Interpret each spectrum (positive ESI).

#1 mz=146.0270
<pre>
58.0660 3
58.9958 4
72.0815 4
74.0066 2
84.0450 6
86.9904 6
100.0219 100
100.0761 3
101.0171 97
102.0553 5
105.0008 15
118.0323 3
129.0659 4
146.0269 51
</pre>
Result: Ion formula C5H8NO2S+; adduct and structure open. Likely class: Carboxylic acids and derivatives. Possibly formed in the source. Estimated probability 1.00. RT = 525 s Energy setting: 30.
Fragment ions: 58.9958 C2H3S+ (C3H5NO2 lost) | 84.0450 C4H6NO+ (CH2OS lost) | 86.9904 C3H3OS+ (C2H5NO lost) | 100.0219 C4H6NS+ (CH2O2 lost) | 102.0553 C4H8NO2+ (CS lost) | 105.0008 C3H5O2S+ (C2H3N lost) | 146.0269 precursor

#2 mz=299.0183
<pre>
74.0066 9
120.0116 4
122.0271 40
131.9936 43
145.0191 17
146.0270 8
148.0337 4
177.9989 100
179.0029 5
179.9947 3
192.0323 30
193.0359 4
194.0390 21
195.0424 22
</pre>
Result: Ion C8H15N2O4S3+, likely [M+H]+ of C8H14N2O4S3; structure open. Likely class: Carboxylic acids and derivatives. Estimated probability 0.97. RT = 517 s Energy setting: 30.
Fragment ions: 74.0066 C2H4NS+ | 122.0271 C3H8NO2S+ | 131.9936 C4H6NS2+ | 146.0270 C5H8NO2S+ | 177.9989 C5H8NO2S2+ | 192.0323 C6H10NO4S+
Structure candidates for C8H14N2O4S3 [M+H]+, most likely first: NC(CSSCC1NC(C(=O)O)CS1)C(=O)O, p=0.20 | none of these, p=0.80

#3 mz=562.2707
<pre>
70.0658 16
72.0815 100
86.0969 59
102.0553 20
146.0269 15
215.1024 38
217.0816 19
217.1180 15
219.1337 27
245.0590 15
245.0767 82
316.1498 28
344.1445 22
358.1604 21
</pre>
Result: Ion C23H40N5O11+, likely [M+H]+ of C23H39N5O11; structure open. Estimated probability 0.91. RT = 513 s Energy setting: 30.
Fragment ions: 70.0658 C4H8N+ | 72.0815 C4H10N+ | 86.0969 C5H12N+ | 102.0553 C4H8NO2+ | 215.1024 C9H15N2O4+ | 217.0816 C8H13N2O5+ | 217.1180 C9H17N2O4+ | 219.1337 C9H19N2O4+ | 245.0767 C9H13N2O6+ | 316.1498 C13H22N3O6+ | 344.1445 C14H22N3O7+ | 358.1604 C15H24N3O7+

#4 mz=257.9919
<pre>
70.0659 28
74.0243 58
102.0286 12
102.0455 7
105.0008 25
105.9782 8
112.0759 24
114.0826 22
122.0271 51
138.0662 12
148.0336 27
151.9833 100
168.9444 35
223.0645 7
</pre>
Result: Ion C6H12NO4S3+, likely [M+H]+ of C6H11NO4S3; structure open. Likely class: Carboxylic acids and derivatives. Estimated probability 0.93. RT = 514 s Energy setting: 30.
Fragment ions: 70.0659 C4H8N+ | 74.0243 C2H4NO2+ | 105.0008 C3H5O2S+ | 105.9782 C2H4NS2+ | 112.0759 C6H10NO+ | 122.0271 C3H8NO2S+ | 151.9833 C3H6NO2S2+ | 168.9444 C3H5O2S3+ (C3H7NO2 lost)
Structure candidates for C6H11NO4S3 [M+H]+, most likely first: NC(CSSSCCC(=O)O)C(=O)O (in silico), p=0.13 | none of these, p=0.87

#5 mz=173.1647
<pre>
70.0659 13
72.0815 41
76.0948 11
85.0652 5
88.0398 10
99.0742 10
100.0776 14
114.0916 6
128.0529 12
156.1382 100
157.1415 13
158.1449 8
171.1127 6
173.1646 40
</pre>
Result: Ion C9H21N2O+, likely [M+H]+ of C9H20N2O; structure open. Estimated probability 0.97. RT = 531 s Energy setting: 30.
Fragment ions: 70.0659 C4H8N+ | 72.0815 C4H10N+ | 85.0652 C5H9O+ (C4H12N2 lost) | 114.0916 C6H12NO+ (C3H9N lost) | 156.1382 C9H18NO+ (NH3 lost) | 173.1646 precursor

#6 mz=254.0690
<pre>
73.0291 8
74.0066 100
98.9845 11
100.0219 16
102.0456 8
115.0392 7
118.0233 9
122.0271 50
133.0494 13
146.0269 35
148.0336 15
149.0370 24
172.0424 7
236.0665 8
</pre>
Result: Ion C8H16NO6S+, likely [M+H]+ of C8H15NO6S; structure open. Estimated probability 0.95. RT = 512 s Energy setting: 30.
Fragment ions: 73.0291 C3H5O2+ | 74.0066 C2H4NS+ | 100.0219 C4H6NS+ | 115.0392 C5H7O3+ | 122.0271 C3H8NO2S+ | 133.0494 C5H9O4+ | 146.0269 C5H8NO2S+ | 172.0424 C7H10NO2S+ (CH6O4 lost)

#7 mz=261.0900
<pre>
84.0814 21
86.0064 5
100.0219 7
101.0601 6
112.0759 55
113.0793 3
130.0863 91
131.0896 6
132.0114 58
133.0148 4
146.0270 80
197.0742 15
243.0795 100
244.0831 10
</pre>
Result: Ion C10H17N2O4S+, likely [M+H]+ of C10H16N2O4S; structure open. Likely class: Carboxylic acids and derivatives. Estimated probability 0.88. RT = 502 s Energy setting: 30.
Fragment ions: 84.0814 C5H10N+ | 86.0064 C3H4NS+ | 100.0219 C4H6NS+ | 101.0601 C5H9O2+ | 112.0759 C6H10NO+ | 130.0863 C6H12NO2+ | 132.0114 C4H6NO2S+ | 146.0270 C5H8NO2S+ | 197.0742 C9H13N2OS+ (CH2O2 + H2O lost) | 243.0795 C10H15N2O3S+ (H2O lost)

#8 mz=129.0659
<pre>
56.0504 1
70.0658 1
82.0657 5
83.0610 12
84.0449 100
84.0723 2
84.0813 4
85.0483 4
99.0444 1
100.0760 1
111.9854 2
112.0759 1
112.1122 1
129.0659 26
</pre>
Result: Ion formula C5H9N2O2+; adduct and structure open. Likely class: Carboxylic acids and derivatives. Estimated probability 1.00. RT = 518 s Energy setting: 30.
Fragment ions: 83.0610 C4H7N2+ (CH2O2 lost) | 84.0449 C4H6NO+ (CH3NO lost) | 129.0659 precursor

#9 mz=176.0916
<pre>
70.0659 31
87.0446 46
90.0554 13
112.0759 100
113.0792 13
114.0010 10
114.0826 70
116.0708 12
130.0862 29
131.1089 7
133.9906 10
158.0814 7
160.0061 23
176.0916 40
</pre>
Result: Ion C7H14NO4+, likely [M+H]+ of C7H13NO4; structure open. Likely class: Carboxylic acids and derivatives. Estimated probability 0.97. RT = 505 s Energy setting: 30.
Fragment ions: 70.0659 C4H8N+ | 87.0446 C4H7O2+ (C3H7NO2 lost) | 90.0554 C3H8NO2+ (C4H6O2 lost) | 112.0759 C6H10NO+ (CH2O2 + H2O lost) | 116.0708 C5H10NO2+ (C2H4O2 lost) | 130.0862 C6H12NO2+ (CH2O2 lost) | 158.0814 C7H12NO3+ (H2O lost) | 176.0916 precursor

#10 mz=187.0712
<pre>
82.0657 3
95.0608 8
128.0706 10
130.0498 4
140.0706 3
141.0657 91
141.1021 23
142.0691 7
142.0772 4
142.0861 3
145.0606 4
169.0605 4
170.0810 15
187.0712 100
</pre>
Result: Ion C7H11N2O4+, likely [M+H]+ of C7H10N2O4; structure open. Likely class: Carboxylic acids and derivatives. Estimated probability 0.91. RT = 527 s Energy setting: 30.
Fragment ions: 95.0608 C5H7N2+ (C2H4O4 lost) | 128.0706 C6H10NO2+ (CHNO2 lost) | 130.0498 C5H8NO3+ (C2H3NO lost) | 141.0657 C6H9N2O2+ (CH2O2 lost) | 145.0606 C5H9N2O3+ (C2H2O lost) | 169.0605 C7H9N2O3+ (H2O lost) | 187.0712 precursor

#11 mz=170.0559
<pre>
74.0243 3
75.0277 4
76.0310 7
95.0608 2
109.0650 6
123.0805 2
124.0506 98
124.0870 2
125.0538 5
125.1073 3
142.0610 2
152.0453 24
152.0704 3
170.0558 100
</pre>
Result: Ion C6H8N3O3+, likely [M+H]+ of C6H7N3O3; structure open. Estimated probability 0.92. RT = 503 s Energy setting: 30.
Fragment ions: 124.0506 C5H6N3O+ (CH2O2 lost) | 152.0453 C6H6N3O2+ (H2O lost) | 170.0558 precursor

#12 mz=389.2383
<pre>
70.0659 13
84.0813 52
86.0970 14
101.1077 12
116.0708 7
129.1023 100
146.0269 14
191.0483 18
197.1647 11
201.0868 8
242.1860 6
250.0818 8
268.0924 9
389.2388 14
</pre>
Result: Ion C17H33N4O6+, likely [M+H]+ of C17H32N4O6; structure open. Likely class: Polypeptides. Estimated probability 0.96. RT = 527 s Energy setting: 30.
Fragment ions: 70.0659 C4H8N+ | 84.0813 C5H10N+ | 86.0970 C5H12N+ | 101.1077 C5H13N2+ | 116.0708 C5H10NO2+ | 129.1023 C6H13N2O+ | 197.1647 C11H21N2O+ | 201.0868 C8H13N2O4+ | 242.1860 C12H24N3O2+ | 389.2388 precursor

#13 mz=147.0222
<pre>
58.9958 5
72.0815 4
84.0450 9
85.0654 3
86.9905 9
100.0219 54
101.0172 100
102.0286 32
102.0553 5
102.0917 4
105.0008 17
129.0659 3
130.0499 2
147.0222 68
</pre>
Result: Ion C4H7N2O2S+, likely [M+H]+ of C4H6N2O2S; structure open. Likely class: Carboxylic acids and derivatives. Estimated probability 0.98. RT = 518 s Energy setting: 30.
Fragment ions: 58.9958 C2H3S+ (C2H4N2O2 lost) | 84.0450 C4H6NO+ (HNOS lost) | 86.9905 C3H3OS+ (CH4N2O lost) | 101.0172 C3H5N2S+ (CH2O2 lost) | 105.0008 C3H5O2S+ (CH2N2 lost) | 147.0222 precursor
Structure candidates for C4H6N2O2S [M+H]+, most likely first: 2-Aminothiazoline-4-carboxylic acid, NC1=NC(C(=O)O)CS1, p=0.29 | 2-amino-3-isothiocyanatopropanoic acid, NC(CN=C=S)C(=O)O, p=0.03 | none of these, p=0.68

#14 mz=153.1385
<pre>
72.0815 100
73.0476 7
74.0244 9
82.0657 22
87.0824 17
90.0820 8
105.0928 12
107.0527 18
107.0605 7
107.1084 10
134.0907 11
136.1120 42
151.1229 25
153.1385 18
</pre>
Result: Ion formula C9H17N2+; adduct and structure open. Estimated probability 0.99. RT = 511 s Energy setting: 30.
Fragment ions: 72.0815 C4H10N+ (C5H7N lost) | 82.0657 C5H8N+ (C4H9N lost) | 136.1120 C9H14N+ (NH3 lost) | 153.1385 precursor

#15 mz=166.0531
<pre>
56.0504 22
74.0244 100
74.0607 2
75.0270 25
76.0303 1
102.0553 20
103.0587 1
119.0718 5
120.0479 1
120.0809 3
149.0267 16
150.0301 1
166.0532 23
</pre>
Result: [M+H]+, C5H11NO3S, CS(=O)CCC(N)C(=O)O, Methionine sulfoxide [level 2]. Belongs to Organic acids and derivatives / Carboxylic acids and derivatives. RT = 506 s Energy setting: 30.
Fragment ions: 56.0504 C3H6N+ | 74.0244 C2H4NO2+ (C3H8OS lost) | 74.0607 C3H8NO+ (C2H4O2S lost) | 102.0553 C4H8NO2+ (piece *CCC(N)C(=O)O) | 149.0267 C5H9O3S+ (NH3 lost) | 166.0532 precursor

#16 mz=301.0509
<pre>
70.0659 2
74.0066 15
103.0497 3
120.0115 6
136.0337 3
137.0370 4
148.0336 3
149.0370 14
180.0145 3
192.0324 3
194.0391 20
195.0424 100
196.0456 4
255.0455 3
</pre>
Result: Unassigned. RT = 509 s Energy setting: 30.

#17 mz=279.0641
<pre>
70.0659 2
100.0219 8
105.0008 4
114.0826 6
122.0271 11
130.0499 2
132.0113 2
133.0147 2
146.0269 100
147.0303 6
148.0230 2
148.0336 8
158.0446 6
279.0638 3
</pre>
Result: Formula C9H14N2O6S ([M+H]+), rings plus double bonds: 4. No structure assigned. RT = 528 s Energy setting: 30.
Fragment ions: 100.0219 C4H6NS+ | 122.0271 C3H8NO2S+ | 146.0269 C5H8NO2S+ | 158.0446 C6H8NO4+ | 279.0638 precursor

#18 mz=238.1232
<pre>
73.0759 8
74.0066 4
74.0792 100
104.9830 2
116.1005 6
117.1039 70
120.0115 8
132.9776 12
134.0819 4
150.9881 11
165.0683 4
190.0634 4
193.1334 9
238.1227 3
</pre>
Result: Unknown. RT = 510 s Energy setting: 30.

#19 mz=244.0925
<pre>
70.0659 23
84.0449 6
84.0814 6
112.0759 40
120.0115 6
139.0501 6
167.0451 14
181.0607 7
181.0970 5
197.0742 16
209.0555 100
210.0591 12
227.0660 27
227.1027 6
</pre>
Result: Ion formula C9H14N3O5+; adduct and structure open. Estimated probability 1.00. RT = 508 s Energy setting: 30.
Fragment ions: 70.0659 C4H8N+ | 84.0449 C4H6NO+ | 84.0814 C5H10N+ | 112.0759 C6H10NO+ | 139.0501 C6H7N2O2+ | 167.0451 C7H7N2O3+ (C2H7NO2 lost) | 181.0607 C8H9N2O3+ (CH5NO2 lost) | 209.0555 C9H9N2O4+ (H2O + NH3 lost) | 227.0660 C9H11N2O5+ (NH3 lost)

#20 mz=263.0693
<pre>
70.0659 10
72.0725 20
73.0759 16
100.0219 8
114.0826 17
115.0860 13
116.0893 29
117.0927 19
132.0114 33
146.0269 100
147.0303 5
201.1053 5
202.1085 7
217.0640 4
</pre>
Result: Ion C9H15N2O5S+, likely [M+H]+ of C9H14N2O5S; structure open. Estimated probability 0.99. RT = 522 s Energy setting: 30.
Fragment ions: 70.0659 C4H8N+ | 73.0759 C3H9N2+ | 100.0219 C4H6NS+ | 115.0860 C5H11N2O+ | 132.0114 C4H6NO2S+ | 146.0269 C5H8NO2S+ | 217.0640 C8H13N2O3S+ (CH2O2 lost)

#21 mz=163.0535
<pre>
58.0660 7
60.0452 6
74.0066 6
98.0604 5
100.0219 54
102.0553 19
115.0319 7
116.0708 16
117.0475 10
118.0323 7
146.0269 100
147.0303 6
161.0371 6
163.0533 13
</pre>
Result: Ion formula C5H11N2O2S+; adduct and structure open. Estimated probability 0.99. RT = 509 s Energy setting: 30.
Fragment ions: 58.0660 C3H8N+ | 60.0452 C2H6NO+ | 74.0066 C2H4NS+ (C3H7NO2 lost) | 98.0604 C5H8NO+ (H3NOS lost) | 100.0219 C4H6NS+ (CH5NO2 lost) | 102.0553 C4H8NO2+ (CH3NS lost) | 115.0319 C4H7N2S+ (CH4O2 lost) | 116.0708 C5H10NO2+ (HNS lost) | 117.0475 C4H9N2S+ (CH2O2 lost) | 118.0323 C4H8NOS+ (CH3NO lost) | 146.0269 C5H8NO2S+ (NH3 lost) | 163.0533 precursor
Structure candidates for C5H10N2O2S [M+H]+, most likely first: 2-amino-3-(2-iminoethylsulfanyl)propanoic acid, N=CCSCC(N)C(=O)O, p=0.15 | NCC1NC(C(=O)O)CS1 (in silico), p=0.05 | none of these, p=0.80

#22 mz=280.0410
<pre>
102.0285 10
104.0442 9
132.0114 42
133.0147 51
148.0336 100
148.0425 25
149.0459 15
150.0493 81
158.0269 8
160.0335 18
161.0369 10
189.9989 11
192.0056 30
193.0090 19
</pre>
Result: Not annotated. RT = 504 s Energy setting: 30.

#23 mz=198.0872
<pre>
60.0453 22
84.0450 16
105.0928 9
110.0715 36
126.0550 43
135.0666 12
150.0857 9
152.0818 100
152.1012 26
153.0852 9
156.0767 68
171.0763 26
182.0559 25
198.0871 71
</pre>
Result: Ion C8H12N3O3+, likely [M+H]+ of C8H11N3O3; structure open. Estimated probability 0.94. RT = 507 s Energy setting: 30.
Fragment ions: 60.0453 C2H6NO+ | 84.0450 C4H6NO+ | 110.0715 C5H8N3+ (C3H4O3 lost) | 126.0550 C6H8NO2+ (C2H4N2O lost) | 152.0818 C7H10N3O+ (CH2O2 lost) | 156.0767 C6H10N3O2+ (C2H2O lost) | 171.0763 C7H11N2O3+ (HCN lost) | 182.0559 C7H8N3O3+ (CH4 lost) | 198.0871 precursor
Structure candidates for C8H11N3O3 [M+H]+, most likely first: N-Acetylhistidine, CC(=O)NC(Cc1cnc[nH]1)C(=O)O, p=0.25 | none of these, p=0.75

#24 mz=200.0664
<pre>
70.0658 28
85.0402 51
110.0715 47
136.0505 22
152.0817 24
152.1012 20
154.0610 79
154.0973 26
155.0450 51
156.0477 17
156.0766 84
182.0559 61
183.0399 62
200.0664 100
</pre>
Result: Ion C7H10N3O4+, likely [M+H]+ of C7H9N3O4; structure open. Estimated probability 0.85. RT = 521 s Energy setting: 30.
Fragment ions: 70.0658 C4H8N+ | 85.0402 C3H5N2O+ | 110.0715 C5H8N3+ (C2H2O4 lost) | 136.0505 C6H6N3O+ (CH2O2 + H2O lost) | 154.0610 C6H8N3O2+ (CH2O2 lost) | 155.0450 C6H7N2O3+ (CH3NO lost) | 156.0766 C6H10N3O2+ (CO2 lost) | 182.0559 C7H8N3O3+ (H2O lost) | 183.0399 C7H7N2O4+ (NH3 lost) | 200.0664 precursor

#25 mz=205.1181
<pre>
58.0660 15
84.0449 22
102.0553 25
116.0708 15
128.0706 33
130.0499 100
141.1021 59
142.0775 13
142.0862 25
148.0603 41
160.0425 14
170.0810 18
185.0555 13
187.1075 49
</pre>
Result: Ion C8H17N2O4+, likely [M+H]+ of C8H16N2O4; structure open. Likely class: Carboxylic acids and derivatives. Estimated probability 0.90. RT = 523 s Energy setting: 30.
Fragment ions: 58.0660 C3H8N+ | 84.0449 C4H6NO+ | 102.0553 C4H8NO2+ | 116.0708 C5H10NO2+ (C3H7NO2 lost) | 128.0706 C6H10NO2+ (C2H7NO2 lost) | 130.0499 C5H8NO3+ (C3H9NO lost) | 141.1021 C7H13N2O+ (CH2O2 + H2O lost) | 142.0862 C7H12NO2+ (CH5NO2 lost) | 148.0603 C5H10NO4+ (C3H7N lost) | 170.0810 C8H12NO3+ (H2O + NH3 lost) | 187.1075 C8H15N2O3+ (H2O lost)
Structure candidates for C8H16N2O4 [M+H]+, most likely first: CC(CO)NC(CCC(N)=O)C(=O)O, p=0.10 | NCCCNC(CCC(=O)O)C(=O)O, p=0.08 | none of these, p=0.82

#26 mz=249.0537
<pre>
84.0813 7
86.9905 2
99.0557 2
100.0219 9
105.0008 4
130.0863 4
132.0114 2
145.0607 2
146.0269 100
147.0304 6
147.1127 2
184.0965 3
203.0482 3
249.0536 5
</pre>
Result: Ion C8H13N2O5S+, likely [M+H]+ of C8H12N2O5S; structure open. Likely class: Carboxylic acids and derivatives. Estimated probability 0.99. RT = 529 s Energy setting: 30.
Fragment ions: 84.0813 C5H10N+ | 100.0219 C4H6NS+ | 146.0269 C5H8NO2S+ | 249.0536 precursor
Structure candidates for C8H12N2O5S [M+H]+, most likely first: CC1(C(=O)NCC(=O)O)NC(C(=O)O)CS1 (in silico), p=0.16 | O=C(O)CNC(=O)C1CSCC(C(=O)O)N1 (in silico), p=0.03 | none of these, p=0.81

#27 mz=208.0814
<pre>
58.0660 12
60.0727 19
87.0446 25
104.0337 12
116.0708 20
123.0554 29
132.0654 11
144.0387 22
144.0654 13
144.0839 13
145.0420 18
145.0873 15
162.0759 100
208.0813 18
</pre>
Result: Ion C7H14NO6+, likely [M+H]+ of C7H13NO6; structure open. Estimated probability 0.96. RT = 528 s Energy setting: 30.
Fragment ions: 58.0660 C3H8N+ | 87.0446 C4H7O2+ | 104.0337 C3H6NO3+ | 116.0708 C5H10NO2+ (C2H4O4 lost) | 132.0654 C5H10NO3+ (C2H4O3 lost) | 144.0654 C6H10NO3+ (CH2O2 + H2O lost) | 162.0759 C6H12NO4+ (CH2O2 lost) | 208.0813 precursor

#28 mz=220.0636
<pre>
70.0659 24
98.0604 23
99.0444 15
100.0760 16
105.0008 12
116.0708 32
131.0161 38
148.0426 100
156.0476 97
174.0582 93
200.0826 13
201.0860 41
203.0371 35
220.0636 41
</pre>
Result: Ion C8H14NO4S+, likely [M+H]+ of C8H13NO4S; structure open. Estimated probability 0.83. RT = 528 s Energy setting: 30.
Fragment ions: 70.0659 C4H8N+ | 98.0604 C5H8NO+ | 99.0444 C5H7O2+ | 100.0760 C5H10NO+ | 105.0008 C3H5O2S+ | 116.0708 C5H10NO2+ | 131.0161 C5H7O2S+ (C3H7NO2 lost) | 148.0426 C5H10NO2S+ (C3H4O2 lost) | 156.0476 C7H10NOS+ (CH2O2 + H2O lost) | 174.0582 C7H12NO2S+ (CH2O2 lost) | 203.0371 C8H11O4S+ (NH3 lost) | 220.0636 precursor

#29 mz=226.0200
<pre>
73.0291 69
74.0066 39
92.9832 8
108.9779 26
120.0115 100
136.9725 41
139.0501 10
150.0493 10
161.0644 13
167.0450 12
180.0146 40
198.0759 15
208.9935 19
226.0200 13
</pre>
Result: Ion C6H12NO4S2+, likely [M+H]+ of C6H11NO4S2; structure open. Likely class: Carboxylic acids and derivatives. Estimated probability 0.97. RT = 525 s Energy setting: 30.
Fragment ions: 73.0291 C3H5O2+ | 74.0066 C2H4NS+ | 92.9832 C2H5S2+ | 108.9779 C2H5OS2+ | 120.0115 C3H6NO2S+ | 136.9725 C3H5O2S2+ (C3H7NO2 lost) | 180.0146 C5H10NO2S2+ (CH2O2 lost) | 208.9935 C6H9O4S2+ (NH3 lost) | 226.0200 precursor
Structure candidates for C6H11NO4S2 [M+H]+, most likely first: 2-amino-3-(2-formyloxyethyldisulfanyl)propanoic acid, NC(CSSCCOC=O)C(=O)O, p=0.15 | 2-amino-3-(2-carboxyethyldisulfanyl)propanoic acid, NC(CSSCCC(=O)O)C(=O)O (in silico), p=0.06 | 2-amino-3-(1-carboxyethyldisulfanyl)propanoic acid, CC(SSCC(N)C(=O)O)C(=O)O, p=0.05 | none of these, p=0.74

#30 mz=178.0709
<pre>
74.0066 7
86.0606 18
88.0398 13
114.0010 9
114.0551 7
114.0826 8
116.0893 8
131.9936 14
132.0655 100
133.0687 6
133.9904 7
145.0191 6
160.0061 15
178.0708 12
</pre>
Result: Ion C6H12NO5+, likely [M+H]+ of C6H11NO5; structure open. Likely class: Carboxylic acids and derivatives. Estimated probability 0.96. RT = 522 s Energy setting: 30.
Fragment ions: 86.0606 C4H8NO+ (C2H4O4 lost) | 88.0398 C3H6NO2+ (C3H6O3 lost) | 114.0551 C5H8NO2+ (CH2O2 + H2O lost) | 132.0655 C5H10NO3+ (CH2O2 lost) | 178.0708 precursor
Structure candidates for C6H11NO5 [M+H]+, most likely first: 2-(carboxymethylamino)-3-hydroxybutanoic acid, CC(O)C(NCC(=O)O)C(=O)O, p=0.12 | none of these, p=0.88

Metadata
Sample origin: Mus musculus gut microbiota
Acquired on: Thermo Q Exactive Orbitrap
Treatment: 13C-inulin
Dose: 4 g/L
Material: culture medium of fecal microbiota
Method: HILIC positive mode
Time: 24 h
Sample metadata: matrix: Media
Study: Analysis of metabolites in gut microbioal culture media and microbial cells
